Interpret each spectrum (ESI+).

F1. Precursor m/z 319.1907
319.190:100 = C19H27O4+ precursor, 301.216:43, 301.180:69 = C19H25O3+ (loss of H2O), 273.185:40 = C18H25O2+ (loss of CH2O2), 145.101:39 = C11H13+, 133.101:43, 109.101:42 = C8H13+, 107.086:44 = C8H11+, 95.086:40 = C7H11+, 81.070:37 = C6H9+
Interpretation: Ion formula C19H27O4+; adduct and structure open. Retention time: 9.0 min.

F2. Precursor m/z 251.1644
251.164:93 = C15H23O3+ precursor, 233.154:100 = C15H21O2+ (loss of H2O), 205.159:43 = C14H21O+ (loss of CH2O2), 187.148:39 = C14H19+ (loss of CH2O2 + H2O), 145.101:44 = C11H13+, 133.101:36, 121.101:38, 109.101:42 = C8H13+, 107.086:41 = C8H11+, 95.086:46 = C7H11+
Interpretation: Ion formula C15H23O3+; adduct and structure open. Retention time: 9.0 min.

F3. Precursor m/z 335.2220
317.211:36 = C20H29O3+ (loss of H2O), 299.201:26 = C20H27O2+ (loss of 2 H2O), 289.216:100 = C19H29O2+ (loss of CH2O2), 273.185:26 = C18H25O2+ (loss of C2H6O2), 271.206:44 = C19H27O+ (loss of CH2O2 + H2O), 229.195:38 = C17H25+, 175.148:29 = C13H19+, 173.133:23 = C13H17+, 121.101:26, 109.101:31 = C8H13+
Interpretation: Ion formula C20H31O4+; adduct and structure open. Retention time: 9.0 min.
Chance of each structure for C20H30O4 [M+H]+: Agathic acid, C=C1CCC2C(C)(C(=O)O)CCCC2(C)C1CCC(C)=CC(=O)O, p=0.17; CC12CCC3C(CCC4C(C)(C(=O)O)CCCC34C)(CC(=O)O1)C2, p=0.06; C=CC1(C)CC(O)C2(CCC3C(C)(C(=O)O)CCCC3(C)C2=O)C1, p=0.05; CC12CCC3C(CCC4C(C)(C(=O)O)CCCC34C)(C1)OC(=O)C2, p=0.05; other, p=0.67

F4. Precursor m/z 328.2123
311.185:48 = C17H27O5+ (loss of NH3), 293.175:63 = C17H25O4+ (loss of H2O + NH3), 275.164:100 = C17H23O3+ (loss of 2 H2O + NH3), 257.154:26 = C17H21O2+ (loss of H9NO3), 247.169:40 = C16H23O2+ (loss of CH7NO3), 229.159:60 = C16H21O+ (loss of CH9NO4), 215.143:12 = C15H19O+, 201.164:21, 191.107:15, 149.096:36 = C10H13O+
Interpretation: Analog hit: Isolactarorufin | CC1(C)CC2C(C1)C(C)(O)C13CC1(COC3=O)C2O | [M+NH4]+ | delta +44.0262 | +C2H4O. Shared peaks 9, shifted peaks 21. Ion C17H30NO5+, neutral C17H26O5. Treat the relationship as a lead only. Retention time: 9.1 min.

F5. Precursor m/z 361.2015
361.200:100 = C21H29O5+ precursor, 343.190:30 = C21H27O4+ (loss of H2O), 159.117:18 = C12H15+, 133.101:20, 127.039:57 = C6H7O3+, 121.101:19, 119.086:20 = C9H11+, 109.101:21 = C8H13+, 107.085:23 = C8H11+, 95.086:21 = C7H11+
Interpretation: Ion formula C21H29O5+; adduct and structure open. Retention time: 9.1 min.

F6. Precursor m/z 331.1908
331.189:100 = C20H27O4+ precursor, 313.180:37 = C20H25O3+ (loss of H2O), 285.185:26 = C19H25O2+ (loss of CH2O2), 145.101:17 = C11H13+, 133.101:16, 119.085:17 = C9H11+, 109.101:17 = C8H13+, 107.085:22 = C8H11+, 95.086:20 = C7H11+, 81.070:16 = C6H9+
Interpretation: Ion formula C20H27O4+; adduct and structure open. Retention time: 9.1 min.

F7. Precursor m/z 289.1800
289.180:100 = C18H25O3+ precursor, 271.169:61 = C18H23O2+ (loss of H2O), 205.122:25 = C13H17O2+ (loss of C5H8O), 149.060:21 = C9H9O2+, 145.101:20 = C11H13+, 137.096:19 = C9H13O+, 121.101:20, 109.101:25 = C8H13+, 107.085:23 = C8H11+, 95.086:24 = C7H11+
Interpretation: Ion formula C18H25O3+; adduct and structure open. Retention time: 9.1 min.

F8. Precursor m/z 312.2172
312.218:53 = C17H30NO4+ precursor, 294.207:29 = C17H28NO3+ (loss of H2O), 266.211:14 = C16H28NO2+ (loss of CH2O2), 132.065:80 = C5H10NO3+, 121.101:8, 116.071:100 = C5H10NO2+, 114.055:10 = C5H8NO2+, 95.086:17 = C7H11+, 86.060:23 = C4H8NO+, 81.070:21 = C6H9+
Interpretation: Ion formula C17H30NO4+; adduct and structure open. Retention time: 9.1 min.

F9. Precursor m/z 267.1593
267.159:40 = C15H23O4+ precursor, 249.185:9, 249.148:100 = C15H21O3+ (loss of H2O), 205.122:59 = C13H17O2+ (loss of C2H6O2), 179.107:14 = C11H15O2+ (loss of C4H8O2), 137.096:11 = C9H13O+, 137.060:7 = C8H9O2+, 109.103:10, 95.087:9, 85.066:21
Interpretation: Ion formula C15H23O4+; adduct and structure open. Retention time: 9.1 min.
Chance of each structure for C15H22O4 [M+H]+: CC1=COC2OC3(C)CCC4C(C)CCC1C24OO3, p=0.38; other, p=0.62

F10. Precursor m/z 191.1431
191.143:100 = C13H19O+ precursor, 173.132:11 = C13H17+ (loss of H2O), 145.101:6 = C11H13+ (loss of C2H6O), 135.080:7 = C9H11O+ (loss of C4H8), 133.101:17, 131.085:7 = C10H11+ (loss of C3H8O), 121.101:5, 121.065:9 = C8H9O+ (loss of C5H10), 107.085:6 = C8H11+ (loss of C5H8O), 105.070:5 = C8H9+ (loss of C5H10O)
Interpretation: Ion formula C13H19O+; adduct and structure open. Retention time: 9.1 min.

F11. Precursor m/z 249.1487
249.148:100 = C15H21O3+ precursor, 231.174:33, 231.138:47 = C15H19O2+ (loss of H2O), 203.143:20 = C14H19O+ (loss of CH2O2), 189.127:26 = C13H17O+ (loss of C2H4O2), 165.091:27 = C10H13O2+ (loss of C5H8O), 161.096:23 = C11H13O+ (loss of C4H8O2), 147.081:22 = C10H11O+, 133.101:18, 105.070:16 = C8H9+
Interpretation: C15H21O3+; most likely C15H20O3 as [M+H]+. No structure assigned. Likely class: Prenol lipids. Retention time: 9.1 min.

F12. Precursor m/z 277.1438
277.144:93 = C16H21O4+ precursor, 259.169:61, 259.133:89 = C16H19O3+ (loss of H2O), 231.138:100 = C15H19O2+ (loss of CH2O2), 133.101:59, 121.101:74, 107.085:74 = C8H11+, 95.086:63 = C7H11+, 93.070:61 = C7H9+, 81.070:57 = C6H9+
Interpretation: Ion formula C16H21O4+; adduct and structure open. Retention time: 9.1 min.

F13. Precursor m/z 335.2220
335.220:100 = C20H31O4+ precursor, 317.211:86 = C20H29O3+ (loss of H2O), 299.201:60 = C20H27O2+ (loss of 2 H2O), 275.201:57 = C18H27O2+ (loss of C2H4O2), 159.117:46 = C12H15+, 151.112:71 = C10H15O+, 133.101:48, 109.101:49 = C8H13+, 107.086:43 = C8H11+, 95.086:43 = C7H11+
Interpretation: Ion formula C20H31O4+; adduct and structure open. Retention time: 9.1 min.

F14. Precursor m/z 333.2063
333.206:100 = C20H29O4+ precursor, 315.195:87 = C20H27O3+ (loss of H2O), 287.200:35 = C19H27O2+ (loss of CH2O2), 133.101:33, 121.101:35, 119.086:36 = C9H11+, 109.101:46 = C8H13+, 107.086:40 = C8H11+, 95.086:38 = C7H11+, 81.070:33 = C6H9+
Interpretation: Ion formula C20H29O4+; adduct and structure open. Retention time: 9.1 min.

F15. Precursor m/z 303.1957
303.196:53 = C19H27O3+ precursor, 213.127:100 = C15H17O+ (loss of C4H10O2), 195.101:76 = C11H15O3+, 193.122:24 = C12H17O2+, 187.112:18 = C13H15O+, 179.107:17 = C11H15O2+, 165.091:20 = C10H13O2+, 151.112:81 = C10H15O+, 149.060:14 = C9H9O2+, 135.080:18 = C9H11O+
Interpretation: Ion formula C19H27O3+; adduct and structure open. Retention time: 9.1 min.

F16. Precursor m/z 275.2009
275.201:100 = C18H27O2+ precursor, 257.190:38 = C18H25O+ (loss of H2O), 159.117:34 = C12H15+, 147.117:36 = C11H15+, 145.101:33 = C11H13+, 133.101:34, 119.086:52 = C9H11+, 107.085:33 = C8H11+, 105.070:40 = C8H9+, 95.086:34 = C7H11+
Interpretation: Ion formula C18H27O2+; adduct and structure open. Retention time: 9.2 min.

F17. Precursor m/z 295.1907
295.190:100 = C17H27O4+ precursor, 277.180:98 = C17H25O3+ (loss of H2O), 239.128:48 = C13H19O4+ (loss of C4H8), 221.117:84 = C13H17O3+ (loss of C4H10O), 193.122:20 = C12H17O2+, 179.107:19 = C11H15O2+, 175.112:14 = C12H15O+, 161.096:14 = C11H13O+, 137.060:71 = C8H9O2+, 133.101:14
Interpretation: Ion formula C17H27O4+; adduct and structure open. Retention time: 9.2 min.

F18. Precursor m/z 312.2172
312.217:34 = C17H30NO4+ precursor, 295.191:44 = C17H27O4+ (loss of NH3), 294.207:22 = C17H28NO3+ (loss of H2O), 277.180:26 = C17H25O3+ (loss of H2O + NH3), 266.212:15 = C16H28NO2+ (loss of CH2O2), 221.117:19, 137.060:10 = C8H9O2+, 116.071:100 = C5H10NO2+, 95.086:13 = C7H11+, 81.070:11 = C6H9+
Interpretation: Ion formula C17H30NO4+; adduct and structure open. Likely class: Carboxylic acids and derivatives. Retention time: 9.2 min.

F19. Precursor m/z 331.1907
331.190:100 = C20H27O4+ precursor, 313.180:37 = C20H25O3+ (loss of H2O), 285.185:18 = C19H25O2+ (loss of CH2O2), 271.169:19 = C18H23O2+ (loss of C2H4O2), 189.091:16 = C12H13O2+, 133.101:17, 121.101:16, 119.086:16 = C9H11+, 107.086:21 = C8H11+, 95.086:16 = C7H11+
Interpretation: Ion formula C20H27O4+; adduct and structure open. Retention time: 9.2 min.

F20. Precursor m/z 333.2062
333.206:96 = C20H29O4+ precursor, 315.195:100 = C20H27O3+ (loss of H2O), 297.184:45 = C20H25O2+ (loss of 2 H2O), 287.200:38 = C19H27O2+ (loss of CH2O2), 269.190:37 = C19H25O+ (loss of CH2O2 + H2O), 145.101:32 = C11H13+, 119.085:31 = C9H11+, 109.101:34 = C8H13+, 107.085:42 = C8H11+, 95.085:35 = C7H11+
Interpretation: C20H29O4+; most likely C20H28O4 as [M+H]+. No structure assigned. Retention time: 9.2 min.

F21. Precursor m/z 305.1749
305.174:100 = C18H25O4+ precursor, 288.167:68, 287.200:39, 287.164:65 = C18H23O3+ (loss of H2O), 245.154:46 = C16H21O2+ (loss of C2H4O2), 195.101:38 = C11H15O3+, 109.101:38 = C8H13+, 109.065:90 = C7H9O+, 107.085:43 = C8H11+, 95.086:42 = C7H11+
Interpretation: Ion formula C18H25O4+; adduct and structure open. Retention time: 9.2 min.

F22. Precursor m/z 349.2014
349.199:100 = C20H29O5+ precursor, 331.190:66, 135.080:48 = C9H11O+, 133.101:52, 121.101:52, 119.086:56 = C9H11+, 109.101:70 = C8H13+, 107.086:57 = C8H11+, 95.086:58 = C7H11+, 81.070:52 = C6H9+
Interpretation: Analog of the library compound (CC(=O)OCC(=CC(=O)O)CCC1=C(C)CC(=O)C2C(C)(C)CCCC12C); mass difference -28.0313, -C2H4. 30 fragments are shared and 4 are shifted. Ion C20H29O5+, neutral C20H28O5. The scaffold is a hypothesis. Retention time: 9.3 min.

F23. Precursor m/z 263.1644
263.163:54 = C16H23O3+ precursor, 245.154:35 = C16H21O2+ (loss of H2O), 203.143:26 = C14H19O+ (loss of C2H4O2), 139.112:31 = C9H15O+, 137.060:32 = C8H9O2+, 109.065:77 = C7H9O+, 107.086:58 = C8H11+, 93.070:26 = C7H9+, 83.086:100 = C6H11+, 81.070:29 = C6H9+
Interpretation: Ion formula C16H23O3+; adduct and structure open. Retention time: 9.3 min.

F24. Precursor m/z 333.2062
333.205:100 = C20H29O4+ precursor, 315.195:82 = C20H27O3+ (loss of H2O), 297.185:36 = C20H25O2+ (loss of 2 H2O), 287.200:31 = C19H27O2+ (loss of CH2O2), 273.185:56 = C18H25O2+ (loss of C2H4O2), 255.174:74 = C18H23O+ (loss of C2H6O3), 213.163:30, 121.101:31, 109.101:45 = C8H13+, 98.984:34
Interpretation: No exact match. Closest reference: 12,15-dihydroxy-7-methyl-8-oxabicyclo[11.3.0]hexadeca-2,10-dien-9-one, CC1CCCC=CC2CC(O)CC2C(O)C=CC(=O)O1 ([M+H-H2O]+ 263.1642), shifted by +70.0419 (+C4H6O). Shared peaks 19, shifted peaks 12. Ion formula C20H29O4+. Treat the relationship as a lead only. Retention time: 9.3 min.

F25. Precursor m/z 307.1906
307.191:100 = C18H27O4+ precursor, 289.181:61 = C18H25O3+ (loss of H2O), 234.161:58, 233.153:42 = C15H21O2+ (loss of C3H6O2), 219.138:56 = C14H19O2+ (loss of C4H8O2), 191.143:51 = C13H19O+, 145.101:37 = C11H13+, 133.101:38, 109.101:52, 95.086:45 = C7H11+
Interpretation: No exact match. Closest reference: Dihydroartemisinin, CC1CCC2C(C)C(O)OC3OC4(C)CCC1C32OO4 ([M+H-2H2O]+ 249.1485), shifted by +58.0419 (+C3H6O). 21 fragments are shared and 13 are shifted. That gives C18H27O4+. Treat the relationship as a lead only. Retention time: 9.4 min.

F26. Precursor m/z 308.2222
291.195:37 = C18H27O3+ (loss of NH3), 273.185:25 = C18H25O2+ (loss of H2O + NH3), 233.154:100 = C15H21O2+ (loss of C3H9NO), 219.138:6 = C14H19O2+ (loss of C4H11NO), 215.143:41 = C15H19O+ (loss of C3H11NO2), 193.122:11 = C12H17O2+, 179.107:6 = C11H15O2+, 135.080:6 = C9H11O+, 121.101:9, 99.044:7 = C5H7O2+
Interpretation: Ion formula C18H30NO3+; adduct and structure open. Retention time: 9.4 min.

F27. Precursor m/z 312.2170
295.191:22 = C17H27O4+ (loss of NH3), 294.208:57, 277.180:29 = C17H25O3+ (loss of H2O + NH3), 259.170:19 = C17H23O2+ (loss of 2 H2O + NH3), 123.080:18, 116.071:100 = C5H10NO2+, 109.101:23 = C8H13+, 109.065:16 = C7H9O+, 95.086:25 = C7H11+, 81.070:22 = C6H9+
Interpretation: Ion formula C17H30NO4+; adduct and structure open. Retention time: 9.4 min.

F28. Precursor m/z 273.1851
273.185:100 = C18H25O2+ precursor, 255.174:30 = C18H23O+ (loss of H2O), 231.174:21 = C16H23O+ (loss of C2H2O), 215.143:20 = C15H19O+ (loss of C3H6O), 189.127:31 = C13H17O+ (loss of C5H8O), 175.112:13 = C12H15O+ (loss of C6H10O), 171.117:14 = C13H15+, 157.101:12 = C12H13+, 135.080:13 = C9H11O+, 119.049:15 = C8H7O+
Interpretation: Ion formula C18H25O2+; adduct and structure open. Retention time: 9.4 min.

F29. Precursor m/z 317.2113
317.211:64 = C20H29O3+ precursor, 299.200:19 = C20H27O2+ (loss of H2O), 271.206:100 = C19H27O+ (loss of CH2O2), 233.117:18 = C14H17O3+ (loss of C6H12), 229.159:15 = C16H21O+ (loss of C4H8O2), 215.143:18 = C15H19O+, 187.112:60 = C13H15O+, 121.101:13, 107.086:14 = C8H11+, 95.086:13 = C7H11+
Interpretation: Ion formula C20H29O3+; adduct and structure open. Retention time: 9.4 min.

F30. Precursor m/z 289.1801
289.180:100 = C18H25O3+ precursor, 271.169:49 = C18H23O2+ (loss of H2O), 231.138:17 = C15H19O2+ (loss of C3H6O), 229.159:20 = C16H21O+ (loss of C2H4O2), 191.107:19 = C12H15O2+ (loss of C6H10O), 189.127:18 = C13H17O+, 149.096:17 = C10H13O+, 149.060:82 = C9H9O2+, 121.101:24, 109.065:17 = C7H9O+
Interpretation: Ion formula C18H25O3+; adduct and structure open. Retention time: 9.4 min.

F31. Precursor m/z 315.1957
315.195:100 = C20H27O3+ precursor, 297.184:94 = C20H25O2+ (loss of H2O), 283.144:31, 269.190:38 = C19H25O+ (loss of CH2O2), 254.248:30, 201.127:22 = C14H17O+, 189.127:19 = C13H17O+, 175.112:26 = C12H15O+, 107.086:20 = C8H11+, 95.086:26 = C7H11+
Interpretation: Ion formula C20H27O3+; adduct and structure open. Retention time: 9.5 min.

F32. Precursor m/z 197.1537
197.153:15 = C12H21O2+ precursor, 141.091:100 = C8H13O2+ (loss of C4H8), 123.080:86, 99.080:13 = C6H11O+ (loss of C6H10O), 95.085:67 = C7H11+, 81.070:7 = C6H9+
Interpretation: Ion formula C12H21O2+; adduct and structure open. Retention time: 9.5 min.

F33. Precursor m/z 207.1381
207.138:21 = C13H19O2+ precursor, 189.127:11 = C13H17O+ (loss of H2O), 149.096:100 = C10H13O+ (loss of C3H6O), 147.117:21 = C11H15+ (loss of C2H4O2), 131.086:12 = C10H11+ (loss of C3H8O2), 121.101:14, 119.086:8 = C9H11+ (loss of C4H8O2), 107.086:56 = C8H11+, 95.049:17 = C6H7O+, 85.065:50 = C5H9O+
Interpretation: Ion formula C13H19O2+; adduct and structure open. Retention time: 9.5 min.

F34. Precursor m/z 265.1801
265.180:97 = C16H25O3+ precursor, 247.169:100 = C16H23O2+ (loss of H2O), 219.174:13 = C15H23O+ (loss of CH2O2), 205.122:15 = C13H17O2+ (loss of C3H8O), 201.164:28 = C15H21+ (loss of CH2O2 + H2O), 191.106:16 = C12H15O2+ (loss of C4H10O), 159.117:29 = C12H15+, 145.101:29 = C11H13+, 119.086:12 = C9H11+, 95.086:11 = C7H11+
Interpretation: Ion formula C16H25O3+; adduct and structure open. Retention time: 9.5 min.

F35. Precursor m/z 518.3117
518.313:100 = C29H44NO7+ precursor, 500.301:46 = C29H42NO6+ (loss of H2O), 483.285:19, 145.101:19 = C11H13+, 121.101:19, 107.086:19 = C8H11+, 97.065:40 = C6H9O+, 95.086:17 = C7H11+, 81.070:17 = C6H9+, 80.050:23 = C5H6N+
Interpretation: Tentative composition C29H44NO7+. Retention time: 9.5 min.

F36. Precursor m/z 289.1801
289.180:25 = C18H25O3+ precursor, 231.138:100 = C15H19O2+ (loss of C3H6O), 205.122:11 = C13H17O2+ (loss of C5H8O), 175.075:87 = C11H11O2+, 151.075:6 = C9H11O2+, 137.096:25 = C9H13O+
Interpretation: Ion formula C18H25O3+; adduct and structure open. Retention time: 9.6 min.

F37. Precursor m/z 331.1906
331.190:100 = C20H27O4+ precursor, 313.180:53 = C20H25O3+ (loss of H2O), 285.185:27 = C19H25O2+ (loss of CH2O2), 191.070:28 = C11H11O3+, 151.076:25 = C9H11O2+, 148.039:33, 109.101:20 = C8H13+, 107.086:22 = C8H11+, 95.086:19 = C7H11+, 81.070:20 = C6H9+
Interpretation: Ion formula C20H27O4+; adduct and structure open. Retention time: 9.6 min.

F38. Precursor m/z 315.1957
315.195:68 = C20H27O3+ precursor, 297.185:85 = C20H25O2+ (loss of H2O), 279.174:45 = C20H23O+ (loss of 2 H2O), 201.127:52 = C14H17O+, 189.127:50 = C13H17O+, 177.127:52 = C12H17O+, 175.112:78 = C12H15O+, 135.080:45 = C9H11O+, 123.080:48, 95.086:100 = C7H11+
Interpretation: Ion formula C20H27O3+; adduct and structure open. Retention time: 9.6 min.

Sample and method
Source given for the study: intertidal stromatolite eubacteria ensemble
Instrument: Q Exactive
Site: S6
Method: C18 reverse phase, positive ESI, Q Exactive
Material: pool water (dissolved organic matter)
Extract: methanol (100%)
Setting: stromatolite barrage pool
Project: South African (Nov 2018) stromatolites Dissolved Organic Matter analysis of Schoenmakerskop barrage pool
